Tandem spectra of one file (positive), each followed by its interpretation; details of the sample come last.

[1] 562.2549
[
498.259 / 10 C22H36N5O8+ loss of CH4OS
400.222 / 8 C17H30N5O6+
374.138 / 7
328.151 / 9
318.150 / 13
254.151 / 11 C12H20N3O3+
245.114 / 77 C10H17N2O5+
171.113 / 40 C8H15N2O2+
148.043 / 6 C5H10NO2S+
120.048 / 15 C4H10NOS+
110.072 / 6 C5H8N3+
72.082 / 19 C4H10N+
70.066 / 27 C4H8N+
56.050 / 100 C3H6N+
]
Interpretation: Likely formula C23H39N5O9S ([M+H]+, ion C23H40N5O9S+). Observed at 334 s.

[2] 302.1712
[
284.153 / 4
256.082 / 8
215.140 / 4 C10H19N2O3+ loss of C3H5NO2
205.119 / 7 C8H17N2O4+ loss of C5H7NO
197.129 / 27 C10H17N2O2+
169.134 / 99 C9H17N2O+
156.077 / 3
128.071 / 4
127.087 / 3
110.072 / 5 C5H8N3+
86.097 / 3
81.034 / 4
72.082 / 15 C4H10N+
70.066 / 100 C4H8N+
]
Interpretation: Likely formula C13H23N3O5 ([M+H]+, ion C13H24N3O5+). Likely class: Polypeptides. Observed at 335 s.
Candidates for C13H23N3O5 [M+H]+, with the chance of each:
  Pro-Val-Ser, CC(C)C(NC(=O)C1CCCN1)C(=O)NC(CO)C(=O)O (50%)
  other (50%)

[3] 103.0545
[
103.055 / 100 C8H7+ precursor
95.050 / 11
81.034 / 1
77.039 / 8 C6H5+ loss of C2H2
53.039 / 11 C4H5+ loss of C4H2
51.024 / 1 C4H3+ loss of C4H4
]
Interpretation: Composition C8H7+; not identified further. Observed at 335 s.

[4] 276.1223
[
276.126 / 32 C15H18NO4+ precursor
258.137 / 7
230.139 / 17
212.129 / 6
208.097 / 4 C11H14NO3+ loss of C4H4O
186.077 / 8 C8H12NO4+ loss of C7H6
168.066 / 17 C8H10NO3+
144.066 / 23 C6H10NO3+
138.055 / 100 C7H8NO2+
126.055 / 22 C6H8NO2+
98.061 / 6 C5H8NO+
86.097 / 5 C5H12N+
84.045 / 5 C4H6NO+
70.066 / 6 C4H8N+
]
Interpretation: C15H18NO4+ fits the precursor and fragments; [M+H]+ of C15H17NO4. Structure not assigned. Observed at 335 s.

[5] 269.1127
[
269.114 / 47 C12H17N2O5+ precursor
252.124 / 5
252.087 / 5 C12H14NO5+ loss of NH3
251.141 / 5
223.110 / 5
211.108 / 100 C10H15N2O3+ loss of C2H2O2
209.093 / 5 C10H13N2O3+ loss of C2H4O2
197.092 / 14 C9H13N2O3+ loss of C3H4O2
156.077 / 7
141.019 / 4 C6H5O4+
130.050 / 9 C5H8NO3+
114.092 / 5 C6H12NO+
114.056 / 5 C5H8NO2+
70.066 / 5 C4H8N+
]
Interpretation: Composition C12H17N2O5+; not identified further. Observed at 336 s.

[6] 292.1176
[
292.119 / 100 C15H18NO5+ precursor
246.113 / 50 C14H16NO3+ loss of CH2O2
244.097 / 21 C14H14NO3+ loss of CH4O2
228.103 / 10 C14H14NO2+ loss of CH2O2 + H2O
205.074 / 22 C11H11NO3+•
202.087 / 12 C12H12NO2+ loss of C3H6O3
198.092 / 18 C13H12NO+ loss of C2H6O4
143.058 / 40
138.055 / 59 C7H8NO2+
137.060 / 18 C8H9O2+
120.081 / 15 C8H10N+
112.040 / 12 C5H6NO2+
97.029 / 42 C5H5O2+
91.055 / 19 C7H7+
]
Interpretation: Composition C15H18NO5+; not identified further. Possibly formed in the source. Observed at 337 s.

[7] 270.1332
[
270.134 / 68 C13H20NO5+ precursor
252.124 / 81 C13H18NO4+ loss of H2O
252.088 / 60
247.088 / 25
224.091 / 24
212.112 / 39
163.076 / 66 C10H11O2+
141.019 / 44 C6H5O4+
137.060 / 31 C8H9O2+
130.050 / 100 C5H8NO3+
126.056 / 35 C6H8NO2+
98.061 / 38 C5H8NO+
97.029 / 26 C5H5O2+
70.066 / 24 C4H8N+
]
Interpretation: Tentative composition C13H20NO5+. Observed at 337 s.

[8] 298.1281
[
298.130 / 100 C14H20NO6+ precursor
280.119 / 45 C14H18NO5+ loss of H2O
262.108 / 44 C14H16NO4+ loss of 2 H2O
252.124 / 6 C13H18NO4+ loss of CH2O2
220.097 / 11 C12H14NO3+ loss of C2H6O3
209.093 / 10
192.066 / 6 C10H10NO3+
190.087 / 9 C11H12NO2+
181.098 / 16
162.092 / 17 C10H12NO+
142.050 / 7 C6H8NO3+
114.055 / 10 C5H8NO2+
90.056 / 6 C3H8NO2+
70.066 / 16 C4H8N+
]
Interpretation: Composition C14H20NO6+; not identified further. Observed at 337 s.

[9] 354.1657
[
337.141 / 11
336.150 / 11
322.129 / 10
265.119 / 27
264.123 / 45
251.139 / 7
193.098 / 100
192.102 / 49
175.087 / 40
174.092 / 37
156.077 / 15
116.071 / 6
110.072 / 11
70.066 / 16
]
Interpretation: Not annotated. Observed at 337 s.

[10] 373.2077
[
286.177 / 17 C13H24N3O4+ loss of C3H5NO2
284.161 / 10 C13H22N3O4+ loss of C3H7NO2
245.114 / 10 C10H17N2O5+
227.103 / 8 C10H15N2O4+
211.108 / 8 C10H15N2O3+
197.129 / 20 C10H17N2O2+
189.123 / 10 C8H17N2O3+
185.093 / 65 C8H13N2O3+
169.134 / 13 C9H17N2O+
157.098 / 61 C7H13N2O2+
97.029 / 9 C5H5O2+
86.097 / 8 C5H12N+
72.082 / 100 C4H10N+
70.066 / 56 C4H8N+
]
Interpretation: Likely formula C16H28N4O6 ([M+H]+, ion C16H29N4O6+). Likely class: Polypeptides. Observed at 338 s.
Candidates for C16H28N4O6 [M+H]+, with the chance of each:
  CC(NC(=O)C(NC(=O)C1CCCN1C(=O)C(N)CO)C(C)C)C(=O)O (in silico) (18%)
  other (82%)

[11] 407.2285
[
310.178 / 57 C15H24N3O4+ loss of C5H7NO
310.149 / 35
270.145 / 40 C12H20N3O4+
244.130 / 43 C10H18N3O4+
213.124 / 89 C10H17N2O3+
213.099 / 20 C8H13N4O3+
195.113 / 44 C10H15N2O2+
156.077 / 52 C6H10N3O2+
145.106 / 21
144.102 / 35 C7H14NO2+
126.055 / 54 C6H8NO2+
110.072 / 20 C5H8N3+
98.061 / 25 C5H8NO+
70.066 / 100 C4H8N+
]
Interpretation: Likely formula C20H30N4O5 ([M+H]+, ion C20H31N4O5+). Observed at 338 s.
Candidates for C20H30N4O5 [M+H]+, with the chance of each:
  O=C(O)C1CCCN1C(=O)C1CCCN1C(=O)C1CCCN1C(=O)C1CCCN1 (in silico) (10%)
  other (90%)

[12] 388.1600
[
388.161 / 100 C17H26NO9+ precursor
370.151 / 60 C17H24NO8+ loss of H2O
352.140 / 16 C17H22NO7+ loss of 2 H2O
334.130 / 7 C17H20NO6+ loss of 3 H2O
252.123 / 12 C13H18NO4+
226.107 / 13
166.087 / 21 C9H12NO2+
144.102 / 7 C7H14NO2+
130.087 / 17 C6H12NO2+
120.081 / 13 C8H10N+
116.071 / 10 C5H10NO2+
86.097 / 11 C5H12N+
72.082 / 9 C4H10N+
70.066 / 24 C4H8N+
]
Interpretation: Tentative composition C17H26NO9+. Observed at 338 s.

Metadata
Source given for the study: cereal vinegar sediment (food)
Mass spectrometer: Q Exactive HF-X
Extract: 80% methanol
Method: positive mode, HSS T3, Q Exactive HF-X
Material: cereal vinegar sediment
Dataset: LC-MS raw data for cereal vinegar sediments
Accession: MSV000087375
